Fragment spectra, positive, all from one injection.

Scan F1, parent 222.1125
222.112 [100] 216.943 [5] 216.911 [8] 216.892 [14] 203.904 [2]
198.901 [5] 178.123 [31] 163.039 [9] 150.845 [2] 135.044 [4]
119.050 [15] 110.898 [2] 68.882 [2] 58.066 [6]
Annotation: Composition C12H16NO3+; not identified further. Confidence 1.00. Retention 21 s.
Assigned peaks: 58.066 = C3H8N+ loss of C9H8O3 | 119.050 = C8H7O+ loss of C4H9NO2 | 135.044 = C8H7O2+ loss of C4H9NO | 163.039 = C9H7O3+ loss of C3H9N | 178.123 = C11H16NO+ loss of CO2 | 222.112 = C12H16NO3+ precursor

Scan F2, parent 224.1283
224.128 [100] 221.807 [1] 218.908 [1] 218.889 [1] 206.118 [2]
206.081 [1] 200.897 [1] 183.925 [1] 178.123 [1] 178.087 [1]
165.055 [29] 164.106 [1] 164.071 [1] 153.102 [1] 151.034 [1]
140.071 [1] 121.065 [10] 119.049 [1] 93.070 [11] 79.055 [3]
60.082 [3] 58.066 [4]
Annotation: Composition C12H18NO3+; not identified further. Confidence 1.00. Retention 68 s.
Assigned peaks: 58.066 = C3H8N+ loss of C9H10O3 | 60.082 = C3H10N+ loss of C9H8O3 | 79.055 = C6H7+ loss of C6H11NO3 | 93.070 = C7H9+ loss of C5H9NO3 | 121.065 = C8H9O+ loss of C4H9NO2 | 140.071 = C7H10NO2+ loss of C5H8O | 165.055 = C9H9O3+ loss of C3H9N | 206.118 = C12H16NO2+ loss of H2O | 224.128 = C12H18NO3+ precursor

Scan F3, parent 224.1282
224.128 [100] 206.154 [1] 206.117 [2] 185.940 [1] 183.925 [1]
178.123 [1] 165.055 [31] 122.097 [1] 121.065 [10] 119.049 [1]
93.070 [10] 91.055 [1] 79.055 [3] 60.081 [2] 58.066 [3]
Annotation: Composition C12H18NO3+; not identified further. Confidence 1.00. Retention 99 s.
Assigned peaks: 58.066 = C3H8N+ loss of C9H10O3 | 60.081 = C3H10N+ loss of C9H8O3 | 79.055 = C6H7+ loss of C6H11NO3 | 93.070 = C7H9+ loss of C5H9NO3 | 121.065 = C8H9O+ loss of C4H9NO2 | 165.055 = C9H9O3+ loss of C3H9N | 206.117 = C12H16NO2+ loss of H2O | 224.128 = C12H18NO3+ precursor

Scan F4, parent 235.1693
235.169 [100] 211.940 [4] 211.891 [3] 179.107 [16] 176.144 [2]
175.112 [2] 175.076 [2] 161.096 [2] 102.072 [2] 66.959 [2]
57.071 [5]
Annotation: Ion C15H23O2+, likely [M+H]+ of C15H22O2; structure open. Confidence 0.96. Retention 140 s.
Chance of each structure for C15H22O2 [M+H]+: 3,5-Ditert-butyl-4-hydroxybenzaldehyde, CC(C)(C)c1cc(C=O)cc(C(C)(C)C)c1O 0.38 | butyl 4-(2-methylpropyl)benzoate, CCCCOC(=O)c1ccc(CC(C)C)cc1 0.06 | something else 0.56
Assigned peaks: 57.071 = C4H9+ loss of C11H14O2 | 161.096 = C11H13O+ loss of C4H10O | 175.112 = C12H15O+ loss of C3H8O | 179.107 = C11H15O2+ loss of C4H8 | 235.169 = C15H23O2+ precursor

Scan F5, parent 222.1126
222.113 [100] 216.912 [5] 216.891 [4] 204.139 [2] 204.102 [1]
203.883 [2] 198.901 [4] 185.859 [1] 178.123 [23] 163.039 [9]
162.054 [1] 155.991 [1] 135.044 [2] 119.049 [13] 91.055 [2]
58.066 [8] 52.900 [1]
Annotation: Composition C12H16NO3+; not identified further. Confidence 1.00. Retention 175 s.
Assigned peaks: 58.066 = C3H8N+ loss of C9H8O3 | 91.055 = C7H7+ loss of C5H9NO3 | 119.049 = C8H7O+ loss of C4H9NO2 | 135.044 = C8H7O2+ loss of C4H9NO | 163.039 = C9H7O3+ loss of C3H9N | 178.123 = C11H16NO+ loss of CO2 | 204.102 = C12H14NO2+ loss of H2O | 222.113 = C12H16NO3+ precursor

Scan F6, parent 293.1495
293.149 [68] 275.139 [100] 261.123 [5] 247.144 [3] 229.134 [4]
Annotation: Composition C15H21N2O4+; not identified further. Confidence 0.99. Retention 313 s.
Chance of each structure for C15H20N2O4 [M+H]+: Epiderstatin, CC1CC(C)C(O)=NC1=CC(=O)CC1CC(=O)N=C(O)C1 0.44 | CC1(C)CC(=N)C(=C(O)CC2CC(=O)NC(=O)C2)C(=O)C1 0.03 | something else 0.53
Assigned peaks: 229.134 = C14H17N2O+ loss of CH2O2 + H2O | 261.123 = C14H17N2O3+ loss of CH4O | 275.139 = C15H19N2O3+ loss of H2O | 293.149 = C15H21N2O4+ precursor

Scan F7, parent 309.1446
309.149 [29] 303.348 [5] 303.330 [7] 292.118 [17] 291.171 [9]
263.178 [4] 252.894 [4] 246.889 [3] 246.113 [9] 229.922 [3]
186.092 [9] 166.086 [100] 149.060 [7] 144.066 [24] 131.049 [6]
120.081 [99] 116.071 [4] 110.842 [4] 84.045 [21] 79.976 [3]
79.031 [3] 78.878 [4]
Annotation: Ion C15H21N2O5+, likely [M+H]+ of C15H20N2O5; structure open. Class: Carboxylic acids and derivatives. Confidence 0.98. Retention 328 s.
Chance of each structure for C15H20N2O5 [M+H]+: COC(=O)C(N)CCC(=O)NC(Cc1ccccc1)C(=O)O (in silico) 0.16 | something else 0.84
Assigned peaks: 84.045 = C4H6NO+ | 120.081 = C8H10N+ loss of C7H11NO5 | 131.049 = C9H7O+ loss of C6H14N2O4 | 144.066 = C6H10NO3+ loss of C9H11NO2 | 149.060 = C9H9O2+ loss of C6H12N2O3 | 166.086 = C9H12NO2+ loss of C6H9NO3 | 186.092 = C12H12NO+ loss of C3H9NO4 | 246.113 = C14H16NO3+ loss of CH5NO2 | 292.118 = C15H18NO5+ loss of NH3 | 309.149 = C15H21N2O5+ precursor

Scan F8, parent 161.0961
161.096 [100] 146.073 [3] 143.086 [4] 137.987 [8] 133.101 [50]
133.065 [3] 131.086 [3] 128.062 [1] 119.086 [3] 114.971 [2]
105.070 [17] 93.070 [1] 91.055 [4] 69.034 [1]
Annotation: Composition C11H13O+; not identified further. May be an in-source fragment. Confidence 1.00. Retention 385 s.
Assigned peaks: 91.055 = C7H7+ loss of C4H6O | 105.070 = C8H9+ loss of C3H4O | 119.086 = C9H11+ loss of C2H2O | 131.086 = C10H11+ loss of CH2O | 133.065 = C9H9O+ loss of C2H4 | 133.101 = C10H13+ loss of CO | 143.086 = C11H11+ loss of H2O | 161.096 = C11H13O+ precursor

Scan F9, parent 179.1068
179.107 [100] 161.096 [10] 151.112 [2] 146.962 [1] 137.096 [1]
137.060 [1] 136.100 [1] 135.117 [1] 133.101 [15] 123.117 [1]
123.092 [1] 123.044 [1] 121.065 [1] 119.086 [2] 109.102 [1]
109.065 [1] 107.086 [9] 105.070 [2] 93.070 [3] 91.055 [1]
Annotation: Composition C11H15O2+; not identified further. Confidence 1.00. Retention 390 s.
Assigned peaks: 91.055 = C7H7+ loss of C4H8O2 | 93.070 = C7H9+ loss of C4H6O2 | 105.070 = C8H9+ loss of C3H6O2 | 107.086 = C8H11+ loss of C3H4O2 | 109.102 = C8H13+ loss of C3H2O2 | 119.086 = C9H11+ loss of C2H4O2 | 121.065 = C8H9O+ loss of C3H6O | 123.044 = C7H7O2+ loss of C4H8 | 123.117 = C9H15+ loss of C2O2 | 133.101 = C10H13+ loss of CH2O2 | 135.117 = C10H15+ loss of CO2 | 137.060 = C8H9O2+ loss of C3H6 | 137.096 = C9H13O+ loss of C2H2O | 151.112 = C10H15O+ loss of CO | 161.096 = C11H13O+ loss of H2O | 179.107 = C11H15O2+ precursor

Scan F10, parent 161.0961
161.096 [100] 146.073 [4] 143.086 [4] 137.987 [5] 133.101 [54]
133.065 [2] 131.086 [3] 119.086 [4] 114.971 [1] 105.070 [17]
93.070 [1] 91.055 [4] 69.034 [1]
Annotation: Composition C11H13O+; not identified further. May be an in-source fragment. Confidence 1.00. Retention 409 s.
Assigned peaks: 91.055 = C7H7+ loss of C4H6O | 105.070 = C8H9+ loss of C3H4O | 119.086 = C9H11+ loss of C2H2O | 131.086 = C10H11+ loss of CH2O | 133.101 = C10H13+ loss of CO | 143.086 = C11H11+ loss of H2O | 161.096 = C11H13O+ precursor

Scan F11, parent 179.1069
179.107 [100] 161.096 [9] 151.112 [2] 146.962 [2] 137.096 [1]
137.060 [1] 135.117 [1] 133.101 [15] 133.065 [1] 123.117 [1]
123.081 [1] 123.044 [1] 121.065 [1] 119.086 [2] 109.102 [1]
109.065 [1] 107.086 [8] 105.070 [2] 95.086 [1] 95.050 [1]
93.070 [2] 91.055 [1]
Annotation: Composition C11H15O2+; not identified further. Confidence 1.00. Retention 419 s.
Assigned peaks: 91.055 = C7H7+ loss of C4H8O2 | 93.070 = C7H9+ loss of C4H6O2 | 95.050 = C6H7O+ loss of C5H8O | 95.086 = C7H11+ loss of C4H4O2 | 105.070 = C8H9+ loss of C3H6O2 | 107.086 = C8H11+ loss of C3H4O2 | 109.065 = C7H9O+ loss of C4H6O | 109.102 = C8H13+ loss of C3H2O2 | 119.086 = C9H11+ loss of C2H4O2 | 121.065 = C8H9O+ loss of C3H6O | 123.044 = C7H7O2+ loss of C4H8 | 123.081 = C8H11O+ loss of C3H4O | 123.117 = C9H15+ loss of C2O2 | 133.065 = C9H9O+ loss of C2H6O | 133.101 = C10H13+ loss of CH2O2 | 135.117 = C10H15+ loss of CO2 | 137.060 = C8H9O2+ loss of C3H6 | 137.096 = C9H13O+ loss of C2H2O | 151.112 = C10H15O+ loss of CO | 161.096 = C11H13O+ loss of H2O | 179.107 = C11H15O2+ precursor

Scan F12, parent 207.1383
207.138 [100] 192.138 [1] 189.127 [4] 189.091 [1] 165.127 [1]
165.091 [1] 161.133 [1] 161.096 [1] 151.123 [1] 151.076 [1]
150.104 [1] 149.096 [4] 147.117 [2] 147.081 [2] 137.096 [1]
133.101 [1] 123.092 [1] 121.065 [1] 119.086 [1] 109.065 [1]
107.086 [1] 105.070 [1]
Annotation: Composition C13H19O2+; not identified further. Confidence 1.00. Retention 430 s.
Assigned peaks: 105.070 = C8H9+ loss of C5H10O2 | 107.086 = C8H11+ loss of C5H8O2 | 109.065 = C7H9O+ loss of C6H10O | 119.086 = C9H11+ loss of C4H8O2 | 121.065 = C8H9O+ loss of C5H10O | 133.101 = C10H13+ loss of C3H6O2 | 137.096 = C9H13O+ loss of C4H6O | 147.081 = C10H11O+ loss of C3H8O | 147.117 = C11H15+ loss of C2H4O2 | 149.096 = C10H13O+ loss of C3H6O | 150.104 = C10H14O+• | 151.076 = C9H11O2+ loss of C4H8 | 161.096 = C11H13O+ loss of C2H6O | 161.133 = C12H17+ loss of CH2O2 | 165.091 = C10H13O2+ loss of C3H6 | 165.127 = C11H17O+ loss of C2H2O | 189.127 = C13H17O+ loss of H2O | 207.138 = C13H19O2+ precursor

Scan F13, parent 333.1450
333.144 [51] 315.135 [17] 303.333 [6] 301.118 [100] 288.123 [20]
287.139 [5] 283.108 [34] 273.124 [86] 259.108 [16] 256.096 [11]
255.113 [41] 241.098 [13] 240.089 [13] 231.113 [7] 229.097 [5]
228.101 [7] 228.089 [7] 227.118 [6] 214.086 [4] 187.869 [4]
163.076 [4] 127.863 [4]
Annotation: Ion C17H21N2O5+, likely [M+H]+ of C17H20N2O5; structure open. Confidence 0.86. Retention 472 s.
Assigned peaks: 214.086 = C13H12NO2+ loss of C4H9NO3 | 227.118 = C14H15N2O+ loss of C3H6O4 | 229.097 = C13H13N2O2+ loss of C4H8O3 | 231.113 = C13H15N2O2+ loss of C4H6O3 | 240.089 = C14H12N2O2+• | 241.098 = C14H13N2O2+ loss of C3H8O3 | 255.113 = C15H15N2O2+ loss of C2H6O3 | 256.096 = C15H14NO3+ loss of C2H7NO2 | 259.108 = C14H15N2O3+ loss of C3H6O2 | 273.124 = C15H17N2O3+ loss of C2H4O2 | 283.108 = C16H15N2O3+ loss of CH6O2 | 287.139 = C16H19N2O3+ loss of CH2O2 | 288.123 = C16H18NO4+ loss of CH3NO | 301.118 = C16H17N2O4+ loss of CH4O | 315.135 = C17H19N2O4+ loss of H2O | 333.144 = C17H21N2O5+ precursor

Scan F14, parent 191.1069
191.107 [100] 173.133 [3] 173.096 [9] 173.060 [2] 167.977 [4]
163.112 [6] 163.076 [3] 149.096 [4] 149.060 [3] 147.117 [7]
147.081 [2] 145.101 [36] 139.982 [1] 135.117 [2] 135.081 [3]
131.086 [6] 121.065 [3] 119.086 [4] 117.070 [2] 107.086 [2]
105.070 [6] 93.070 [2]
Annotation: Composition C12H15O2+; not identified further. Confidence 1.00. Retention 475 s.
Assigned peaks: 93.070 = C7H9+ loss of C5H6O2 | 105.070 = C8H9+ loss of C4H6O2 | 107.086 = C8H11+ loss of C4H4O2 | 117.070 = C9H9+ loss of C3H6O2 | 119.086 = C9H11+ loss of C3H4O2 | 121.065 = C8H9O+ loss of C4H6O | 131.086 = C10H11+ loss of C2H4O2 | 135.081 = C9H11O+ loss of C3H4O | 135.117 = C10H15+ loss of C2O2 | 145.101 = C11H13+ loss of CH2O2 | 147.081 = C10H11O+ loss of C2H4O | 147.117 = C11H15+ loss of CO2 | 149.060 = C9H9O2+ loss of C3H6 | 149.096 = C10H13O+ loss of C2H2O | 163.076 = C10H11O2+ loss of C2H4 | 163.112 = C11H15O+ loss of CO | 173.096 = C12H13O+ loss of H2O | 191.107 = C12H15O2+ precursor

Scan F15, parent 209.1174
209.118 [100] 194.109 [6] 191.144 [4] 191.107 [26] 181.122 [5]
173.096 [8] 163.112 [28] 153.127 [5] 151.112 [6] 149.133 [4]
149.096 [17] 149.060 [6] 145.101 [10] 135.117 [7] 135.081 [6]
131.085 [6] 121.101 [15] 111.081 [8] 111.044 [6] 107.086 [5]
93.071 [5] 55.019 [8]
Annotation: Composition C12H17O3+; not identified further. Confidence 1.00. Retention 493 s.
Assigned peaks: 55.019 = C3H3O+ loss of C9H14O2 | 93.071 = C7H9+ loss of C5H8O3 | 107.086 = C8H11+ loss of C4H6O3 | 111.044 = C6H7O2+ loss of C6H10O | 111.081 = C7H11O+ loss of C5H6O2 | 121.101 = C9H13+ loss of C3H4O3 | 131.085 = C10H11+ loss of C2H6O3 | 135.081 = C9H11O+ loss of C3H6O2 | 135.117 = C10H15+ loss of C2H2O3 | 145.101 = C11H13+ loss of CH2O2 + H2O | 149.060 = C9H9O2+ loss of C3H8O | 149.096 = C10H13O+ loss of C2H4O2 | 151.112 = C10H15O+ loss of C2H2O2 | 153.127 = C10H17O+ loss of C2O2 | 163.112 = C11H15O+ loss of CH2O2 | 173.096 = C12H13O+ loss of 2 H2O | 181.122 = C11H17O2+ loss of CO | 191.107 = C12H15O2+ loss of H2O | 209.118 = C12H17O3+ precursor

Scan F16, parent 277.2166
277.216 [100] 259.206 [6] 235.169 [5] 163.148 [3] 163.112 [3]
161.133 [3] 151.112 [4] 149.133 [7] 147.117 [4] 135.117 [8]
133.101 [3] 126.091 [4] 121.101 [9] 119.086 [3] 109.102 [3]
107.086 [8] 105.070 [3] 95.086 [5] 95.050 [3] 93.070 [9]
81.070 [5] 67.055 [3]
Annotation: Composition C18H29O2+; not identified further. Confidence 1.00. Retention 545 s.
Assigned peaks: 67.055 = C5H7+ | 81.070 = C6H9+ loss of C12H20O2 | 93.070 = C7H9+ loss of C11H20O2 | 95.050 = C6H7O+ loss of C12H22O | 95.086 = C7H11+ loss of C11H18O2 | 105.070 = C8H9+ loss of C10H20O2 | 107.086 = C8H11+ loss of C10H18O2 | 109.102 = C8H13+ loss of C10H16O2 | 119.086 = C9H11+ loss of C9H18O2 | 121.101 = C9H13+ loss of C9H16O2 | 133.101 = C10H13+ loss of C8H16O2 | 135.117 = C10H15+ loss of C8H14O2 | 147.117 = C11H15+ loss of C7H14O2 | 149.133 = C11H17+ loss of C7H12O2 | 151.112 = C10H15O+ loss of C8H14O | 161.133 = C12H17+ loss of C6H12O2 | 163.112 = C11H15O+ loss of C7H14O | 163.148 = C12H19+ loss of C6H10O2 | 235.169 = C15H23O2+ loss of C3H6 | 259.206 = C18H27O+ loss of H2O | 277.216 = C18H29O2+ precursor

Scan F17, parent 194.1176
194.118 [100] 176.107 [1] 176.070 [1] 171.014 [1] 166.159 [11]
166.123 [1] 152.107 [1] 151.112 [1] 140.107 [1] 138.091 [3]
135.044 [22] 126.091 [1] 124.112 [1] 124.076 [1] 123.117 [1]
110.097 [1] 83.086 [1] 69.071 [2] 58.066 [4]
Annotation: Composition C11H16NO2+; not identified further. Confidence 0.95. Retention 556 s.
Chance of each structure for C11H16NO2 [M]+: (3-carboxyphenyl)methyl-trimethylazanium, C[N+](C)(C)Cc1cccc(C(=O)O)c1 0.09 | (4-carboxyphenyl)methyl-trimethylazanium, C[N+](C)(C)Cc1ccc(C(=O)O)cc1 0.04 | something else 0.87
Assigned peaks: 58.066 = C3H8N+ loss of C8H8O2 | 69.071 = C5H9+ loss of C6H7NO2 | 110.097 = C7H12N+ loss of C4H4O2 | 124.112 = C8H14N+ loss of C3H2O2 | 135.044 = C8H7O2+ loss of C3H9N | 138.091 = C8H12NO+ loss of C3H4O | 152.107 = C9H14NO+ loss of C2H2O | 194.118 = C11H16NO2+ precursor

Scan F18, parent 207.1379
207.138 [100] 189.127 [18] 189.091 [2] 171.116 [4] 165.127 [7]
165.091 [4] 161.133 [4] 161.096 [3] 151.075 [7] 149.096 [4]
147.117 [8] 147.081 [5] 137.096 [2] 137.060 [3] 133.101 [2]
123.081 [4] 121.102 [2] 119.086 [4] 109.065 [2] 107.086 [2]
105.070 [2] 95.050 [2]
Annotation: Composition C13H19O2+; not identified further. Confidence 1.00. Retention 565 s.
Assigned peaks: 95.050 = C6H7O+ loss of C7H12O | 105.070 = C8H9+ loss of C5H10O2 | 107.086 = C8H11+ loss of C5H8O2 | 109.065 = C7H9O+ loss of C6H10O | 119.086 = C9H11+ loss of C4H8O2 | 121.102 = C9H13+ loss of C4H6O2 | 123.081 = C8H11O+ loss of C5H8O | 133.101 = C10H13+ loss of C3H6O2 | 137.060 = C8H9O2+ loss of C5H10 | 137.096 = C9H13O+ loss of C4H6O | 147.081 = C10H11O+ loss of C3H8O | 147.117 = C11H15+ loss of C2H4O2 | 149.096 = C10H13O+ loss of C3H6O | 151.075 = C9H11O2+ loss of C4H8 | 161.096 = C11H13O+ loss of C2H6O | 161.133 = C12H17+ loss of CH2O2 | 165.091 = C10H13O2+ loss of C3H6 | 165.127 = C11H17O+ loss of C2H2O | 171.116 = C13H15+ loss of 2 H2O | 189.127 = C13H17O+ loss of H2O | 207.138 = C13H19O2+ precursor

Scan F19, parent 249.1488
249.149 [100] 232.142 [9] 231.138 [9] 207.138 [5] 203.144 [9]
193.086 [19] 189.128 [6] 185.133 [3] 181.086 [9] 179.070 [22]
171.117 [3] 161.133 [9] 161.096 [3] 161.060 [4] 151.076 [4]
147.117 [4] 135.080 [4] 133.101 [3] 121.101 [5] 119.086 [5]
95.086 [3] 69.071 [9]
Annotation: Composition C15H21O3+; not identified further. Confidence 1.00. Retention 598 s.
Assigned peaks: 69.071 = C5H9+ loss of C10H12O3 | 95.086 = C7H11+ loss of C8H10O3 | 119.086 = C9H11+ loss of C6H10O3 | 121.101 = C9H13+ loss of C6H8O3 | 133.101 = C10H13+ loss of C5H8O3 | 135.080 = C9H11O+ loss of C6H10O2 | 147.117 = C11H15+ loss of C4H6O3 | 151.076 = C9H11O2+ loss of C6H10O | 161.060 = C10H9O2+ loss of C5H12O | 161.096 = C11H13O+ loss of C4H8O2 | 161.133 = C12H17+ loss of C3H4O3 | 171.117 = C13H15+ loss of C2H6O3 | 179.070 = C10H11O3+ loss of C5H10 | 181.086 = C10H13O3+ loss of C5H8 | 185.133 = C14H17+ loss of CH2O2 + H2O | 189.128 = C13H17O+ loss of C2H4O2 | 193.086 = C11H13O3+ loss of C4H8 | 203.144 = C14H19O+ loss of CH2O2 | 207.138 = C13H19O2+ loss of C2H2O | 231.138 = C15H19O2+ loss of H2O | 249.149 = C15H21O3+ precursor

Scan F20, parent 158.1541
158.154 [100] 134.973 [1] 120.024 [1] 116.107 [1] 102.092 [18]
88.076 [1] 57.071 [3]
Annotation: Ion C9H20NO+, likely [M+H]+ of C9H19NO; structure open. Confidence 0.97. Retention 602 s.
Assigned peaks: 57.071 = C4H9+ loss of C5H11NO | 88.076 = C4H10NO+ loss of C5H10 | 102.092 = C5H12NO+ loss of C4H8 | 158.154 = C9H20NO+ precursor

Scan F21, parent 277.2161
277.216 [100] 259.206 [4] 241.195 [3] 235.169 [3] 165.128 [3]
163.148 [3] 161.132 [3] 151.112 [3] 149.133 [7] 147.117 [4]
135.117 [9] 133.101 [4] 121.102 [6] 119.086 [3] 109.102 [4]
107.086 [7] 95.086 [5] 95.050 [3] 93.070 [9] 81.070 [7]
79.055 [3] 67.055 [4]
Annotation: Composition C18H29O2+; not identified further. Confidence 1.00. Retention 624 s.
Assigned peaks: 67.055 = C5H7+ | 79.055 = C6H7+ loss of C12H22O2 | 81.070 = C6H9+ loss of C12H20O2 | 93.070 = C7H9+ loss of C11H20O2 | 95.050 = C6H7O+ loss of C12H22O | 95.086 = C7H11+ loss of C11H18O2 | 107.086 = C8H11+ loss of C10H18O2 | 109.102 = C8H13+ loss of C10H16O2 | 119.086 = C9H11+ loss of C9H18O2 | 121.102 = C9H13+ loss of C9H16O2 | 133.101 = C10H13+ loss of C8H16O2 | 135.117 = C10H15+ loss of C8H14O2 | 147.117 = C11H15+ loss of C7H14O2 | 149.133 = C11H17+ loss of C7H12O2 | 151.112 = C10H15O+ loss of C8H14O | 161.132 = C12H17+ loss of C6H12O2 | 163.148 = C12H19+ loss of C6H10O2 | 165.128 = C11H17O+ loss of C7H12O | 235.169 = C15H23O2+ loss of C3H6 | 241.195 = C18H25+ loss of 2 H2O | 259.206 = C18H27O+ loss of H2O | 277.216 = C18H29O2+ precursor

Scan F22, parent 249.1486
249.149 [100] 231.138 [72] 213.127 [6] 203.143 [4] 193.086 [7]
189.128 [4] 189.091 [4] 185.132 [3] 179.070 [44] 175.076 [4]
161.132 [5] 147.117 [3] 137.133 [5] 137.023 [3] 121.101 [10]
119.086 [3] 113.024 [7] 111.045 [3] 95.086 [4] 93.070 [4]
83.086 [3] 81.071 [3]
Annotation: Composition C15H21O3+; not identified further. Confidence 1.00. Retention 676 s.
Assigned peaks: 81.071 = C6H9+ loss of C9H12O3 | 93.070 = C7H9+ loss of C8H12O3 | 95.086 = C7H11+ loss of C8H10O3 | 111.045 = C6H7O2+ loss of C9H14O | 113.024 = C5H5O3+ loss of C10H16 | 121.101 = C9H13+ loss of C6H8O3 | 137.023 = C7H5O3+ loss of C8H16 | 137.133 = C10H17+ loss of C5H4O3 | 147.117 = C11H15+ loss of C4H6O3 | 161.132 = C12H17+ loss of C3H4O3 | 175.076 = C11H11O2+ loss of C4H10O | 179.070 = C10H11O3+ loss of C5H10 | 189.091 = C12H13O2+ loss of C3H8O | 189.128 = C13H17O+ loss of C2H4O2 | 193.086 = C11H13O3+ loss of C4H8 | 203.143 = C14H19O+ loss of CH2O2 | 213.127 = C15H17O+ loss of 2 H2O | 231.138 = C15H19O2+ loss of H2O | 249.149 = C15H21O3+ precursor

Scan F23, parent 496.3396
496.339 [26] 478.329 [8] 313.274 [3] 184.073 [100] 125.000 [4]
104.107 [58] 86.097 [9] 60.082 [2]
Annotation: LPC 16:0, C24H50NO7P, [M+H]+; lysophosphatidylcholine by its class-specific fragments. The spectrum gives chain length, not branching or attachment site. Retention 707 s.
Assigned peaks: 86.097 = C5H12N+ | 104.107 = C5H14NO+ | 125.000 = C2H6O4P+ | 184.073 = C5H15NO4P+ | 478.329 = C24H49NO6P+ loss of H2O | 496.339 = C24H51NO7P+ precursor

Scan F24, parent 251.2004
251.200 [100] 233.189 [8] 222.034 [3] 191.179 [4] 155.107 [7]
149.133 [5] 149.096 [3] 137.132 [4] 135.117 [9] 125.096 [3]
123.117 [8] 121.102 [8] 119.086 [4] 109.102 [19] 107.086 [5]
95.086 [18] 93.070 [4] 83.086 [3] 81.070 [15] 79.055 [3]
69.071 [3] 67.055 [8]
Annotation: Composition C16H27O2+; not identified further. Class: Fatty Acyls. Confidence 1.00. Retention 707 s.
Assigned peaks: 67.055 = C5H7+ loss of C11H20O2 | 69.071 = C5H9+ loss of C11H18O2 | 79.055 = C6H7+ loss of C10H20O2 | 81.070 = C6H9+ loss of C10H18O2 | 83.086 = C6H11+ loss of C10H16O2 | 93.070 = C7H9+ loss of C9H18O2 | 95.086 = C7H11+ loss of C9H16O2 | 107.086 = C8H11+ loss of C8H16O2 | 109.102 = C8H13+ loss of C8H14O2 | 119.086 = C9H11+ loss of C7H16O2 | 121.102 = C9H13+ loss of C7H14O2 | 123.117 = C9H15+ loss of C7H12O2 | 125.096 = C8H13O+ loss of C8H14O | 135.117 = C10H15+ loss of C6H12O2 | 137.132 = C10H17+ loss of C6H10O2 | 149.096 = C10H13O+ loss of C6H14O | 149.133 = C11H17+ loss of C5H10O2 | 155.107 = C9H15O2+ loss of C7H12 | 191.179 = C14H23+ loss of C2H4O2 | 251.200 = C16H27O2+ precursor

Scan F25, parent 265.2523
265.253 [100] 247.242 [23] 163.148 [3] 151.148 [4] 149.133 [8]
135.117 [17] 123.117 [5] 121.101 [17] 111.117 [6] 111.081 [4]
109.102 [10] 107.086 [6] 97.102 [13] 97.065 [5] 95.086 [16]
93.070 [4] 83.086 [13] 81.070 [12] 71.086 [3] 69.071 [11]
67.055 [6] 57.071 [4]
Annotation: Composition C18H33O+; not identified further. Class: Fatty Acyls. Confidence 1.00. Retention 748 s.
Assigned peaks: 57.071 = C4H9+ | 67.055 = C5H7+ loss of C13H26O | 69.071 = C5H9+ loss of C13H24O | 71.086 = C5H11+ loss of C13H22O | 81.070 = C6H9+ loss of C12H24O | 83.086 = C6H11+ loss of C12H22O | 93.070 = C7H9+ loss of C11H24O | 95.086 = C7H11+ loss of C11H22O | 97.065 = C6H9O+ loss of C12H24 | 97.102 = C7H13+ loss of C11H20O | 107.086 = C8H11+ loss of C10H22O | 109.102 = C8H13+ loss of C10H20O | 111.081 = C7H11O+ loss of C11H22 | 111.117 = C8H15+ loss of C10H18O | 121.101 = C9H13+ loss of C9H20O | 123.117 = C9H15+ loss of C9H18O | 135.117 = C10H15+ loss of C8H18O | 149.133 = C11H17+ loss of C7H16O | 151.148 = C11H19+ loss of C7H14O | 163.148 = C12H19+ loss of C6H14O | 247.242 = C18H31+ loss of H2O | 265.253 = C18H33O+ precursor

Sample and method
Listed for the study as a whole: Synechococcus, environmental samples
Acquired on: Orbitrap QExactive HF
Preparation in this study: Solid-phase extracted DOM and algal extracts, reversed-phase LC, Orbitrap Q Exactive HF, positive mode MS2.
Material: algal extract
Title: DOM Interlab-LCMS 2021 - lab15
Tags: DOM, Interlab Study
